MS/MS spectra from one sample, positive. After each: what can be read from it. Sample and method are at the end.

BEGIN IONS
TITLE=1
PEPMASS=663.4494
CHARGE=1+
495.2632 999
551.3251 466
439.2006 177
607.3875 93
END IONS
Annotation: Level 2: Tris(2,4-di-tert-butylphenyl)phosphate | C42H63O4P | [M+H]+ | CC(C)(C)c1ccc(OP(=O)(Oc2ccc(C(C)(C)C)cc2C(C)(C)C)Oc2ccc(C(C)(C)C)cc2C(C)(C)C)c(C(C)(C)C)c1. Belongs to Organic acids and derivatives / Organic phosphoric acids and derivatives. Elutes at 4120 s.
Annotated peaks: m/z 439.2006 C26H32O4P+; m/z 495.2632 C30H40O4P+; m/z 551.3251 C34H48O4P+; m/z 607.3875 C38H56O4P+

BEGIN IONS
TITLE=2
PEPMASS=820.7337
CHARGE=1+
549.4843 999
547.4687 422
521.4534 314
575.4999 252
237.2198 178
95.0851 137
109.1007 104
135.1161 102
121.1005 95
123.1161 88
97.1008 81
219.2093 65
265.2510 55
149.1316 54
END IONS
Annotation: Lipid: TG 48:2 (C51H94O6, [M+NH4]+). Elutes at 4126 s.
Annotated peaks: m/z 95.0851 C7H11+; m/z 97.1008 C7H13+; m/z 109.1007 C8H13+; m/z 121.1005 C9H13+; m/z 123.1161 C9H15+; m/z 135.1161 C10H15+; m/z 149.1316 C11H17+; m/z 219.2093 C16H27+; m/z 237.2198 C16H29O+; m/z 265.2510 C18H33O+; m/z 521.4534 C33H61O4+; m/z 547.4687 C35H63O4+; m/z 549.4843 C35H65O4+; m/z 575.4999 C37H67O4+

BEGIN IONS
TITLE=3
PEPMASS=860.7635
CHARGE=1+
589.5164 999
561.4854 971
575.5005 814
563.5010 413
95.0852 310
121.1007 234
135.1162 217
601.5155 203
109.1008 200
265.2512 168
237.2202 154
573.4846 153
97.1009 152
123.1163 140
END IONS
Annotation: Lipid: TG 51:3 (C54H98O6, [M+NH4]+). Sum composition; the individual chains are not resolved. Elutes at 4161 s.
Annotated peaks: m/z 95.0852 C7H11+; m/z 97.1009 C7H13+; m/z 109.1008 C8H13+; m/z 121.1007 C9H13+; m/z 123.1163 C9H15+; m/z 135.1162 C10H15+; m/z 237.2202 C16H29O+; m/z 265.2512 C18H33O+; m/z 561.4854 C36H65O4+; m/z 563.5010 C36H67O4+; m/z 573.4846 C37H65O4+; m/z 575.5005 C37H67O4+; m/z 589.5164 C38H69O4+; m/z 601.5155 C39H69O4+

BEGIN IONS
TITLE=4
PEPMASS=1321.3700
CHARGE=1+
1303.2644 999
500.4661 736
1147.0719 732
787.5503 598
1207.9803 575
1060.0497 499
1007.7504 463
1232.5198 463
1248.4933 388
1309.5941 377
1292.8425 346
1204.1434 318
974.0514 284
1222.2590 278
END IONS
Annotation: No annotation. Elutes at 4172 s.

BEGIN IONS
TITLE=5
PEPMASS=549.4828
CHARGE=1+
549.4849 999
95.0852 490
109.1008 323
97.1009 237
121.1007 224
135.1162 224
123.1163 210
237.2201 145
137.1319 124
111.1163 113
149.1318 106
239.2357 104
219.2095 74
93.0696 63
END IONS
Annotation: The ion is C35H65O4+. Likely class: Glycerolipids. (p = 0.99). Elutes at 4189 s.
Annotated peaks: m/z 93.0696 C7H9+; m/z 95.0852 C7H11+; m/z 97.1009 C7H13+; m/z 109.1008 C8H13+; m/z 111.1163 C8H15+; m/z 121.1007 C9H13+; m/z 123.1163 C9H15+; m/z 135.1162 C10H15+; m/z 137.1319 C10H17+; m/z 149.1318 C11H17+; m/z 219.2095 C16H27+; m/z 237.2201 C16H29O+; m/z 239.2357 C16H31O+; m/z 549.4849 precursor

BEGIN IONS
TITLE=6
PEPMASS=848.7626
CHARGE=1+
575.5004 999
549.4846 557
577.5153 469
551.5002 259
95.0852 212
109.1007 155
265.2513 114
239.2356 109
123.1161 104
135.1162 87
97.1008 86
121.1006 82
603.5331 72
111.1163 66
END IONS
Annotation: [M+NH4]+ of TG 50:2, C53H98O6 (rule-based lipid annotation). Only the total of carbons and double bonds is known. Elutes at 4196 s.
Annotated peaks: m/z 95.0852 C7H11+; m/z 97.1008 C7H13+; m/z 109.1007 C8H13+; m/z 111.1163 C8H15+; m/z 121.1006 C9H13+; m/z 123.1161 C9H15+; m/z 135.1162 C10H15+; m/z 239.2356 C16H31O+; m/z 265.2513 C18H33O+; m/z 549.4846 C35H65O4+; m/z 551.5002 C35H67O4+; m/z 575.5004 C37H67O4+; m/z 577.5153 C37H69O4+; m/z 603.5331 C39H71O4+

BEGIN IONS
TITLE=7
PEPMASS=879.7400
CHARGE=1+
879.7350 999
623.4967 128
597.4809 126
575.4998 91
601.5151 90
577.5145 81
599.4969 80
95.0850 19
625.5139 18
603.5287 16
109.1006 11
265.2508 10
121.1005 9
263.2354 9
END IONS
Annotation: Likely formula C55H100O6 ([M+Na]+, ion C55H100NaO6+). Likely class: Glycerolipids. (p = 0.98). Elutes at 4208 s.
Annotated peaks: m/z 95.0850 C7H11+; m/z 109.1006 C8H13+; m/z 121.1005 C9H13+; m/z 263.2354 C18H31O+; m/z 265.2508 C18H33O+; m/z 597.4809 C37H66NaO4+; m/z 599.4969 C37H68NaO4+; m/z 603.5287 C37H72NaO4+; m/z 623.4967 C39H68NaO4+; m/z 879.7350 precursor

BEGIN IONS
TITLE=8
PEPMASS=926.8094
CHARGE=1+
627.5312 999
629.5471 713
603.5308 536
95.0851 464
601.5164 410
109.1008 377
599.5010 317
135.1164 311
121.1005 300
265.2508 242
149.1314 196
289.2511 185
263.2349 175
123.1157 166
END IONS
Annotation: [M+NH4]+ of TG 56:5, C59H104O6 (rule-based lipid annotation). Elutes at 4214 s.
Annotated peaks: m/z 95.0851 C7H11+; m/z 109.1008 C8H13+; m/z 121.1005 C9H13+; m/z 123.1157 C9H15+; m/z 135.1164 C10H15+; m/z 149.1314 C11H17+; m/z 263.2349 C18H31O+; m/z 265.2508 C18H33O+; m/z 289.2511 C20H33O+; m/z 599.5010 C39H67O4+; m/z 601.5164 C39H69O4+; m/z 603.5308 C39H71O4+; m/z 627.5312 C41H71O4+; m/z 629.5471 C41H73O4+

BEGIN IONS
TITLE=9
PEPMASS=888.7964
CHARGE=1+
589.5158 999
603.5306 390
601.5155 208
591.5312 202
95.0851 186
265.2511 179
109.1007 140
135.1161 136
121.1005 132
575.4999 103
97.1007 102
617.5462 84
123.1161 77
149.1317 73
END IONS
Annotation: [M+NH4]+ of TG 53:3, C56H102O6 (rule-based lipid annotation). Elutes at 4215 s.
Annotated peaks: m/z 95.0851 C7H11+; m/z 97.1007 C7H13+; m/z 109.1007 C8H13+; m/z 121.1005 C9H13+; m/z 123.1161 C9H15+; m/z 135.1161 C10H15+; m/z 149.1317 C11H17+; m/z 265.2511 C18H33O+; m/z 575.4999 C37H67O4+; m/z 589.5158 C38H69O4+; m/z 591.5312 C38H71O4+; m/z 601.5155 C39H69O4+; m/z 603.5306 C39H71O4+; m/z 617.5462 C40H73O4+

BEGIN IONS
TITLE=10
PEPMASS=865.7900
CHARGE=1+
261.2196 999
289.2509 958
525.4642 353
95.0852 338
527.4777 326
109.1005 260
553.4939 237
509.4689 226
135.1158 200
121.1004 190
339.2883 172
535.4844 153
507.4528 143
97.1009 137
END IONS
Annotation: The ion is C53H105N2O6+. This ion alone may not settle the call. (p = 0.93). Elutes at 4220 s.
Annotated peaks: m/z 95.0852 C7H11+; m/z 97.1009 C7H13+; m/z 109.1005 C8H13+; m/z 121.1004 C9H13+; m/z 135.1158 C10H15+; m/z 261.2196 C18H29O+; m/z 289.2509 C20H33O+; m/z 339.2883 C21H39O3+

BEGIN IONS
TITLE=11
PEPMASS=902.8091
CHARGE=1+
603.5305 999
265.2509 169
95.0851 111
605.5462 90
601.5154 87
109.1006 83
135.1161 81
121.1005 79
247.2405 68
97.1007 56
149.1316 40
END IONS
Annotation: [M+NH4]+ of TG 54:3, C57H104O6 (rule-based lipid annotation). Elutes at 4247 s.
Annotated peaks: m/z 95.0851 C7H11+; m/z 97.1007 C7H13+; m/z 109.1006 C8H13+; m/z 121.1005 C9H13+; m/z 135.1161 C10H15+; m/z 149.1316 C11H17+; m/z 247.2405 C18H31+; m/z 265.2509 C18H33O+; m/z 601.5154 C39H69O4+; m/z 603.5305 C39H71O4+; m/z 605.5462 C39H73O4+

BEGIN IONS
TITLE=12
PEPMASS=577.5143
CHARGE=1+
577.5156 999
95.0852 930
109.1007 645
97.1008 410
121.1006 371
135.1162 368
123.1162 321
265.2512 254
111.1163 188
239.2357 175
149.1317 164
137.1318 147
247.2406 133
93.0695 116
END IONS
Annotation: The ion is C37H69O4+. Likely class: Glycerolipids. (p = 1.00). Elutes at 4248 s.
Annotated peaks: m/z 93.0695 C7H9+; m/z 95.0852 C7H11+; m/z 97.1008 C7H13+; m/z 109.1007 C8H13+; m/z 111.1163 C8H15+; m/z 121.1006 C9H13+; m/z 123.1162 C9H15+; m/z 135.1162 C10H15+; m/z 137.1318 C10H17+; m/z 149.1317 C11H17+; m/z 239.2357 C16H31O+; m/z 247.2406 C18H31+; m/z 265.2512 C18H33O+; m/z 577.5156 precursor

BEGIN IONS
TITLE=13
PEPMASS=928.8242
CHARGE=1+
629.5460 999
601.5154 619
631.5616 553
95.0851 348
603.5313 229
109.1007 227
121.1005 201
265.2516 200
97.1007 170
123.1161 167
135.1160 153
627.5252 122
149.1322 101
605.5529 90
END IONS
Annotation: Level 3: TG 56:4 | C59H106O6 | [M+NH4]+. Elutes at 4256 s.
Annotated peaks: m/z 95.0851 C7H11+; m/z 97.1007 C7H13+; m/z 109.1007 C8H13+; m/z 121.1005 C9H13+; m/z 123.1161 C9H15+; m/z 135.1160 C10H15+; m/z 149.1322 C11H17+; m/z 265.2516 C18H33O+; m/z 601.5154 C39H69O4+; m/z 603.5313 C39H71O4+; m/z 629.5460 C41H73O4+; m/z 631.5616 C41H75O4+

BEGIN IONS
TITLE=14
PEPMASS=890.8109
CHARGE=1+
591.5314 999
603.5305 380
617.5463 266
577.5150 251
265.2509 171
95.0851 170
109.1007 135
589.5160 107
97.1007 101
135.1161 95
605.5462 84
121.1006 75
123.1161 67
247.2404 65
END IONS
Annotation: triacylglycerol; TG 53:2; C56H104O6; [M+NH4]+. Elutes at 4263 s.
Annotated peaks: m/z 95.0851 C7H11+; m/z 97.1007 C7H13+; m/z 109.1007 C8H13+; m/z 121.1006 C9H13+; m/z 123.1161 C9H15+; m/z 135.1161 C10H15+; m/z 247.2404 C18H31+; m/z 265.2509 C18H33O+; m/z 577.5150 C37H69O4+; m/z 589.5160 C38H69O4+; m/z 591.5314 C38H71O4+; m/z 603.5305 C39H71O4+; m/z 605.5462 C39H73O4+; m/z 617.5463 C40H73O4+

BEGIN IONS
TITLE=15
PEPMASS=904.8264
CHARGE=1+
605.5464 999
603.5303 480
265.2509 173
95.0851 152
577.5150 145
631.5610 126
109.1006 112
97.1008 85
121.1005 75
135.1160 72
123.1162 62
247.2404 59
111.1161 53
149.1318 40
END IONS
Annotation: Lipid: TG 54:2 (C57H106O6, [M+NH4]+). Only the total of carbons and double bonds is known. Elutes at 4281 s.
Annotated peaks: m/z 95.0851 C7H11+; m/z 97.1008 C7H13+; m/z 109.1006 C8H13+; m/z 111.1161 C8H15+; m/z 121.1005 C9H13+; m/z 123.1162 C9H15+; m/z 135.1160 C10H15+; m/z 149.1318 C11H17+; m/z 247.2404 C18H31+; m/z 265.2509 C18H33O+; m/z 577.5150 C37H69O4+; m/z 603.5303 C39H71O4+; m/z 605.5464 C39H73O4+; m/z 631.5610 C41H75O4+

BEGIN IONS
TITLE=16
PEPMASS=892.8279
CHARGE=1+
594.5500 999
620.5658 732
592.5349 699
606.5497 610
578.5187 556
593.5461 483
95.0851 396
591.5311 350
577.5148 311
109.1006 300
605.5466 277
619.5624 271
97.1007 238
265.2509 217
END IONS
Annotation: Level 3: TG 53:1 | C56H106O6 | [M+NH4]+. Elutes at 4304 s.
Annotated peaks: m/z 95.0851 C7H11+; m/z 97.1007 C7H13+; m/z 109.1006 C8H13+; m/z 265.2509 C18H33O+; m/z 577.5148 C37H69O4+; m/z 591.5311 C38H71O4+; m/z 593.5461 C38H73O4+; m/z 605.5466 C39H73O4+; m/z 619.5624 C40H75O4+

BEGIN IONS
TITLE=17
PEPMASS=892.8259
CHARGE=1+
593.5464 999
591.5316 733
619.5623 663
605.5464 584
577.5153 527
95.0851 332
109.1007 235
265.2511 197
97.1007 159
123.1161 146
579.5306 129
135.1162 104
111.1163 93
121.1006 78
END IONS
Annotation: [M+NH4]+ of TG 53:1, C56H106O6 (rule-based lipid annotation). Elutes at 4316 s.
Annotated peaks: m/z 95.0851 C7H11+; m/z 97.1007 C7H13+; m/z 109.1007 C8H13+; m/z 111.1163 C8H15+; m/z 121.1006 C9H13+; m/z 123.1161 C9H15+; m/z 135.1162 C10H15+; m/z 265.2511 C18H33O+; m/z 577.5153 C37H69O4+; m/z 579.5306 C37H71O4+; m/z 591.5316 C38H71O4+; m/z 593.5464 C38H73O4+; m/z 605.5464 C39H73O4+; m/z 619.5623 C40H75O4+

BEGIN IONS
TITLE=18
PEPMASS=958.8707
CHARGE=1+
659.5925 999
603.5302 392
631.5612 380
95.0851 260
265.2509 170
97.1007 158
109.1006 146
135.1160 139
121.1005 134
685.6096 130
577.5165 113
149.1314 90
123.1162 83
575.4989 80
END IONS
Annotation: [M+NH4]+ of TG 58:3, C61H112O6 (rule-based lipid annotation). Elutes at 4325 s.
Annotated peaks: m/z 95.0851 C7H11+; m/z 97.1007 C7H13+; m/z 109.1006 C8H13+; m/z 121.1005 C9H13+; m/z 123.1162 C9H15+; m/z 135.1160 C10H15+; m/z 149.1314 C11H17+; m/z 265.2509 C18H33O+; m/z 575.4989 C37H67O4+; m/z 577.5165 C37H69O4+; m/z 603.5302 C39H71O4+; m/z 631.5612 C41H75O4+; m/z 659.5925 C43H79O4+; m/z 685.6096 C45H81O4+

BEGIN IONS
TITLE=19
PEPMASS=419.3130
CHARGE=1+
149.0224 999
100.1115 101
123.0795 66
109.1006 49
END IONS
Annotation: Likely formula C26H42O4 ([M+H]+, ion C26H43O4+). Likely class: Benzene and substituted derivatives. (p = 0.96). Elutes at 4333 s.
Ranked candidates for C26H42O4 [M+H]+: Diisononyl phthalate, CC(C)CCCCCCOC(=O)c1ccccc1C(=O)OCCCCCCC(C)C 0.30; Octyl decyl phthalate, CCCCCCCCCCOC(=O)c1ccccc1C(=O)OCCCCCCCC 0.04; Dinonyl phthalate, CCCCCCCCCOC(=O)c1ccccc1C(=O)OCCCCCCCCC 0.03; other 0.63
Annotated peaks: m/z 109.1006 C8H13+; m/z 123.0795 C8H11O+; m/z 149.0224 C8H5O3+

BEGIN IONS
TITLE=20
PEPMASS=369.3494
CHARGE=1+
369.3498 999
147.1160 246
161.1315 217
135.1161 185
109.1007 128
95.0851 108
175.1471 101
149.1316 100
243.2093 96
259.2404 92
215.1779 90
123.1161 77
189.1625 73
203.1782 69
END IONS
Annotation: The ion is C27H45+. Likely class: Steroids and steroid derivatives. (p = 1.00). Elutes at 4343 s.
Annotated peaks: m/z 95.0851 C7H11+; m/z 109.1007 C8H13+; m/z 123.1161 C9H15+; m/z 135.1161 C10H15+; m/z 147.1160 C11H15+; m/z 149.1316 C11H17+; m/z 161.1315 C12H17+; m/z 175.1471 C13H19+; m/z 189.1625 C14H21+; m/z 203.1782 C15H23+; m/z 215.1779 C16H23+; m/z 243.2093 C18H27+; m/z 259.2404 C19H31+; m/z 369.3498 precursor

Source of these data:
Organism: Mus musculus
Instrument: LTQ Orbitrap Velos
Material: lung
Method: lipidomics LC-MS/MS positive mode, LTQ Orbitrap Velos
Treatment: mock infection (PBS)
Time: 2 days
Title: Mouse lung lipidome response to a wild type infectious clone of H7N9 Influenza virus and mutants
